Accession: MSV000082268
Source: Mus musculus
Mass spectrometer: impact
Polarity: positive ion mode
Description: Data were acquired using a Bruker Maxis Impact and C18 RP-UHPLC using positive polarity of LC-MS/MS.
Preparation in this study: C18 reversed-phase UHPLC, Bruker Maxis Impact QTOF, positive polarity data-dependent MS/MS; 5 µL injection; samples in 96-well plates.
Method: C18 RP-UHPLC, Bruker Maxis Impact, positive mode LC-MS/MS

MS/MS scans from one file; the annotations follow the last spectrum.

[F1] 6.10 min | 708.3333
120.043 [12][C7H6NO+] 150.055 [10][C8H8NO2+] 166.050 [100][C8H8NO3+] 167.052 [11] 196.060 [48][C9H10NO4+] 214.071 [65][C9H12NO5+] 215.075 [13] 232.082 [30][C9H14NO6+]
361.274 [35][C23H37O3+] 624.290 [16]
[F2] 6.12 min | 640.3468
140.071 [13][C7H10NO2+] 152.071 [13][C8H10NO2+] 188.093 [50][C8H14NO4+] 206.100 [10] 294.075 [9][C17H12NO4+] 337.273 [100][C21H37O3+] 338.280 [25] 538.289 [11]
556.304 [33][C28H47NO8P+ (CH8O4 lost)] 557.305 [10]
[F3] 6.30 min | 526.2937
195.002 [15] 354.277 [11] 361.276 [8] 385.275 [49][C25H37O3+ (C2H8NO4P lost)] 386.278 [14] 401.267 [11] 463.223 [19][C25H36O6P+ (C2H9NO lost)] 481.232 [100]
482.234 [20] 524.275 [13]

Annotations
F1 (708.3333): Ion formula C30H56NNaO14P+; adduct and structure open. This ion alone may not settle the call. (p = 0.94)
F2 (640.3468): Ion C29H55NO12P+, likely [M+H]+ of C29H54NO12P; structure open. (p = 0.98).
Ranked candidates for C29H54NO12P [M+H]+: CCCCCC=CCC=CCCCCCCCC(=O)OCC(O)COP(=O)(O)OCCNCC1(O)OCC(O)C(O)C1O, p=0.44 | CCCCCC=CCC=CCCCCCCCC(=O)OC(CO)COP(=O)(O)OCCNCC1(O)OCC(O)C(O)C1O, p=0.27 | Hexosyl LPE 18:2, CCCCCC=CCC=CCCCCCCCC(=O)OC(CO)COP(=O)(O)OCCNC1OC(CO)C(O)C(O)C1O, p=0.06 | not listed, p=0.23
F3 (526.2937): Level 3: LPE 22:6 | C27H44NO7P | [M+H]+.
